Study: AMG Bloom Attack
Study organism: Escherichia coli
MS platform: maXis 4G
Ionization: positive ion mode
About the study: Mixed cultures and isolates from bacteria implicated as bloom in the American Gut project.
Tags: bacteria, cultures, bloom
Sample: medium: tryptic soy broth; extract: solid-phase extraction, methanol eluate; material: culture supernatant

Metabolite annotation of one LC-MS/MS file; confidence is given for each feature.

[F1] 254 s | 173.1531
(81.0684,68),
(82.0732,71),
(83.0499,63) = C5H7O+ (C5H14O lost),
(83.0976,79),
(85.1016,134) = C6H13+ (C4H8O2 lost),
(89.0594,857),
(97.1004,63) = C7H13+ (C3H8O2 lost),
(98.0674,88),
(103.0747,326) = C5H11O2+ (C5H10 lost),
(104.0746,88),
(111.1170,71) = C8H15+ (C2H6O2 lost),
(121.0811,71),
(125.0963,74) = C8H13O+ (C2H8O lost),
(127.0752,63),
(135.0953,85),
(136.1112,60),
(140.0469,74),
(150.0130,137),
(153.1254,112),
(153.1429,85),
(154.9417,63),
(173.1545,999) = C10H21O2+ precursor
Likely formula C10H20O2 ([M+H]+, ion C10H21O2+). (p = 0.91).
Structure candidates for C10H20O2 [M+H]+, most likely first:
  Capric acid, CCCCCCCCCC(=O)O (0.25)
  Hexyl butyrate, CCCCCCOC(=O)CCC (0.04)
  something else (0.71)

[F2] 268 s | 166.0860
(83.0506,98),
(84.9593,135),
(115.9995,50),
(119.9576,58),
(120.0809,999) = C8H10N+ (CH2O2 lost),
(130.0669,85),
(135.0921,100),
(136.0908,55),
(137.1053,79),
(138.0905,53) = C8H12NO+ (CO lost),
(138.9855,50),
(141.0997,55),
(142.9650,50),
(147.0830,98),
(149.1083,116),
(166.0837,174)
Likely formula C9H11NO2 ([M+H]+, ion C9H12NO2+). (p = 0.95)

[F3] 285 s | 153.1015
(90.9485,40),
(110.0837,109),
(121.0760,96) = C7H9N2+ (CH4O lost),
(122.0832,179) = C7H10N2+•,
(123.0901,347),
(134.0522,66),
(135.0907,405) = C8H11N2+ (H2O lost),
(138.0485,62),
(153.1012,999) = C8H13N2O+ precursor
Likely formula C8H12N2O ([M+H]+, ion C8H13N2O+). (p = 0.94).
Structure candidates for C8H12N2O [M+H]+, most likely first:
  2-(3,6-dimethylpyrazin-2-yl)ethanol, Cc1cnc(C)c(CCO)n1 (0.30)
  2-(5,6-dimethylpyrazin-2-yl)ethanol, Cc1ncc(CCO)nc1C (0.07)
  Cc1cnc(CCO)c(C)n1 (in silico) (0.06)
  something else (0.57)

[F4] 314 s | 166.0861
(84.9584,41),
(95.0574,51),
(96.0818,52),
(97.9901,45),
(102.9825,52),
(103.0531,112) = C8H7+ (CH5NO2 lost),
(108.0638,41),
(120.0806,999) = C8H10N+ (CH2O2 lost),
(121.0799,114),
(122.0836,90),
(123.0467,69),
(123.0946,39),
(124.0914,39),
(131.0441,107),
(132.0477,45),
(139.1256,43),
(143.9993,58),
(147.0941,73),
(148.0897,71),
(153.0666,66),
(162.0097,90),
(166.0860,163) = C9H12NO2+ precursor
Likely formula C9H11NO2 ([M+H]+, ion C9H12NO2+). (p = 0.95).
Structure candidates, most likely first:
  Cinnamic acid, O=C(O)C=Cc1ccccc1 as [M+NH4]+ (0.10)
  Phenylalanine, NC(Cc1ccccc1)C(=O)O as [M+H]+ (0.09)
  something else (0.81)

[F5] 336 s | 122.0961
(79.0569,62),
(99.0028,88),
(103.9522,71),
(105.0702,999) = C8H9+ (NH3 lost),
(122.0935,360)
Ion formula C8H12N+; adduct and structure open. (p = 1.00)

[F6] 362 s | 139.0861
(79.0129,33),
(94.0612,37),
(98.9401,42),
(109.0743,52),
(116.9778,37),
(121.0749,254) = C7H9N2+ (H2O lost),
(127.9265,36),
(139.0868,999) = C7H11N2O+ precursor
Likely formula C7H10N2O ([M+H]+, ion C7H11N2O+). (p = 0.93).
Structure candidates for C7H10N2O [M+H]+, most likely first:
  3-(2-methyl-1H-imidazol-5-yl)prop-2-en-1-ol, Cc1ncc(C=CCO)[nH]1 (0.06)
  (3,5-diaminophenyl)methanol, Nc1cc(N)cc(CO)c1 (0.05)
  CCc1cncc(CO)n1 (in silico) (0.03)
  something else (0.86)

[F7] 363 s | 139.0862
(75.9259,42),
(107.0607,42) = C6H7N2+ (CH4O lost),
(109.0766,113) = C6H9N2+ (CH2O lost),
(111.0571,63),
(111.0775,28),
(117.0025,37),
(121.0752,160) = C7H9N2+ (H2O lost),
(122.0819,119),
(139.0857,999) = C7H11N2O+ precursor
Ion formula C7H11N2O+; adduct and structure open. (p = 0.97)

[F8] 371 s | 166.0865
(84.9587,221),
(95.0658,32),
(102.9743,82),
(108.0538,37),
(120.0807,999) = C8H10N+ (CH2O2 lost),
(120.1383,22),
(121.0856,124),
(122.0833,56),
(124.0836,105),
(126.0510,39),
(131.0602,49),
(148.0840,52),
(161.0740,86),
(162.0063,34),
(163.0270,52),
(166.0828,150)
Likely formula C9H11NO2 ([M+H]+, ion C9H12NO2+). (p = 0.91)
